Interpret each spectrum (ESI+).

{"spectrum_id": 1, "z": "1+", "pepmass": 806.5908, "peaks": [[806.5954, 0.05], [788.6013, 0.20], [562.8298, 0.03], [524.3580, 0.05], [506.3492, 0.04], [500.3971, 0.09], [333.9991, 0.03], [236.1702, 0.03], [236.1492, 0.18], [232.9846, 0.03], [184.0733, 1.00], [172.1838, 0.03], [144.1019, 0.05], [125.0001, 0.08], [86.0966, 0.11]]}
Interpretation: DGTS or DGTA betaine lipid; DGTS 40:9; C50H79NO7; [M+H]+. Sum composition; the individual chains are not resolved. Retention 554 s.
Fragment ions: 144.1019 C7H14NO2+; 236.1492 C10H22NO5+; 506.3492 C29H48NO6+; 524.3580 C29H50NO7+; 806.5954 C50H80NO7+ (precursor)

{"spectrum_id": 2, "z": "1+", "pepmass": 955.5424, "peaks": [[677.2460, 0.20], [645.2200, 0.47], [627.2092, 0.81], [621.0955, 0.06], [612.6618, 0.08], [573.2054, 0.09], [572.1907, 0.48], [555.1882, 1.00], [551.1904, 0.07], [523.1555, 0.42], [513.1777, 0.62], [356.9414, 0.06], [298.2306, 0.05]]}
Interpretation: Unassigned. Retention 554 s.

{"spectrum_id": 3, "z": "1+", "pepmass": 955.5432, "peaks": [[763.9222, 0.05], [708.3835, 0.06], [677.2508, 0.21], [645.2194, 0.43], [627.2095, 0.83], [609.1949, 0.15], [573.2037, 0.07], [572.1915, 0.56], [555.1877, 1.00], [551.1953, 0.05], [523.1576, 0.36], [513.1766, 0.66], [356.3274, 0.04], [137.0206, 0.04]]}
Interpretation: No confident match or formula. Retention 559 s.

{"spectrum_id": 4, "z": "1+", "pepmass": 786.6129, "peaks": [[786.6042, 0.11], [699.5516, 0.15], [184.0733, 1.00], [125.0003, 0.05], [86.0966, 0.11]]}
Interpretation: Unassigned. Retention 559 s.

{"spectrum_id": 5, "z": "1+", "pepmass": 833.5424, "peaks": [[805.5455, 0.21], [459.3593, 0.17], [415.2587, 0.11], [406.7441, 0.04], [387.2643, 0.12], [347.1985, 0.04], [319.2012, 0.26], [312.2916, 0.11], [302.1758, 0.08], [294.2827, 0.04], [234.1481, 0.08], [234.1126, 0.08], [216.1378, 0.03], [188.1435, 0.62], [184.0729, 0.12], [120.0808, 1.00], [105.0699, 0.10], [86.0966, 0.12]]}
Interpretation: Ion C48H73N4O8+, likely [M+H]+ of C48H72N4O8; structure open. Class: Peptidomimetics. Retention 564 s.
Fragment ions: 86.0966 C5H12N+; 105.0699 C8H9+; 120.0808 C8H10N+; 184.0729 C9H12O4+•; 188.1435 C13H18N+; 234.1126 C13H16NO3+; 234.1481 C14H20NO2+; 302.1758 C18H24NO3+; 319.2012 C18H27N2O3+; 387.2643 C23H35N2O3+; 415.2587 C24H35N2O4+; 459.3593 C28H47N2O3+; 805.5455 C47H73N4O7+

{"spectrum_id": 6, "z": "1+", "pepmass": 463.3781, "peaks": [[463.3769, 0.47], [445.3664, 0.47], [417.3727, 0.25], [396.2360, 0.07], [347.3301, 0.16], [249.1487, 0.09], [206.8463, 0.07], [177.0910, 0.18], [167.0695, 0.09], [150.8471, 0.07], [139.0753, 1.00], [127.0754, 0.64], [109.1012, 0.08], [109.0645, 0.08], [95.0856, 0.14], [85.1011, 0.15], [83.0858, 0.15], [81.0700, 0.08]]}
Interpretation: Best ion formula, uncertain: C29H51O4+. Retention 564 s.
Fragment ions: 81.0700 C6H9+; 83.0858 C6H11+; 85.1011 C6H13+; 95.0856 C7H11+; 109.0645 C7H9O+; 109.1012 C8H13+; 127.0754 C7H11O2+; 139.0753 C8H11O2+; 167.0695 C9H11O3+; 177.0910 C11H13O2+; 249.1487 C15H21O3+; 347.3301 C24H43O+; 417.3727 C28H49O2+; 445.3664 C29H49O3+; 463.3769 C29H51O4+ (precursor)

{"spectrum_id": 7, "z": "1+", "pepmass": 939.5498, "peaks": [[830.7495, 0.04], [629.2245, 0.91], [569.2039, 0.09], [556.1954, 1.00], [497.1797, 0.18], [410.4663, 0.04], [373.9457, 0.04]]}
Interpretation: Not annotated. Retention 566 s.

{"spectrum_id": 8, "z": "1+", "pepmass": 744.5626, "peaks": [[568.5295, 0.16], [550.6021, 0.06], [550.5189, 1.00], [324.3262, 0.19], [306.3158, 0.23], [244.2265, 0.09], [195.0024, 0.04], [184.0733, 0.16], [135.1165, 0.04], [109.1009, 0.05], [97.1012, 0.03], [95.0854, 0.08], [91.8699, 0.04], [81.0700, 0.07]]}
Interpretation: Ion C41H78NO10+, likely [M+H]+ of C41H77NO10; structure open. Class: Sphingolipids. Retention 570 s.
Fragment ions: 81.0700 C6H9+; 95.0854 C7H11+; 109.1009 C8H13+; 184.0733 C9H12O4+•; 244.2265 C14H30NO2+; 306.3158 C21H40N+; 324.3262 C21H42NO+; 550.5189 C35H68NO3+; 568.5295 C35H70NO4+
Chance of each structure for C41H77NO10 [M+H]+: CCCCCCCCCCCCC(O)C(=O)NC(COC1OC(C(=O)O)C(O)C(O)C1O)C(O)CCCCCCCCCC1CC1CCCCCC: 50%; other: 50%

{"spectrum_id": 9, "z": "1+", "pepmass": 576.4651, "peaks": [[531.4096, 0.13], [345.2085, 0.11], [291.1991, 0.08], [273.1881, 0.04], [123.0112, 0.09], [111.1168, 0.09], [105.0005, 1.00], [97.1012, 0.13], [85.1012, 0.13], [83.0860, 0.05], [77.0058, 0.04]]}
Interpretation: Ion C32H66NO5S+, likely [M+NH4]+ of C32H62O5S; structure open. Class: Carboxylic acids and derivatives. Retention 626 s.
Fragment ions: 77.0058 C2H5OS+; 83.0860 C6H11+; 85.1012 C6H13+; 97.1012 C7H13+; 105.0005 C3H5O2S+; 111.1168 C8H15+; 123.0112 C3H7O3S+; 273.1881 C15H29O2S+; 291.1991 C15H31O3S+; 531.4096 C30H59O5S+

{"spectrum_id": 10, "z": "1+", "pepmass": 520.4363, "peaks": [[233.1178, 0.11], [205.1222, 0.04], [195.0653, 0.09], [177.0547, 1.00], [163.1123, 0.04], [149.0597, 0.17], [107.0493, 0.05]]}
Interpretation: Ion C32H58NO4+, likely [M+NH4]+ of C32H54O4; structure open. Retention 668 s.
Fragment ions: 107.0493 C7H7O+; 149.0597 C9H9O2+; 177.0547 C10H9O3+; 195.0653 C10H11O4+; 233.1178 C14H17O3+

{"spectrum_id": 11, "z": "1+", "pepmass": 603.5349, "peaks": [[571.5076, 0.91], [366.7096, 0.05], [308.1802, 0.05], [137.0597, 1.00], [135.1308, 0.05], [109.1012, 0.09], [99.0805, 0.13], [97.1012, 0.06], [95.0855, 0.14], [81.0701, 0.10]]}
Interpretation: Best ion formula, uncertain: C39H71O4+. Retention 699 s.
Fragment ions: 81.0701 C6H9+; 95.0855 C7H11+; 97.1012 C7H13+; 99.0805 C6H11O+; 109.1012 C8H13+; 137.0597 C8H9O2+; 571.5076 C38H67O3+

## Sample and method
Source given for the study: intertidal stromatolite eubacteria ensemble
Mass spectrometer: Q Exactive
Preparation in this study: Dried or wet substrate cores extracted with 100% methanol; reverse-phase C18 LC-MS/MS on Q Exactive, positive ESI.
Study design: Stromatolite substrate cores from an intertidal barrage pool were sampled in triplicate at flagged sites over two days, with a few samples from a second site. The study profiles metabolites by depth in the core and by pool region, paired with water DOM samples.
Sample: extract: methanol (100%); setting: Middle of pool; material: stromatolite substrate core; core depth: top; method: C18 reverse phase, positive ESI, Q Exactive; time: day 2
Title: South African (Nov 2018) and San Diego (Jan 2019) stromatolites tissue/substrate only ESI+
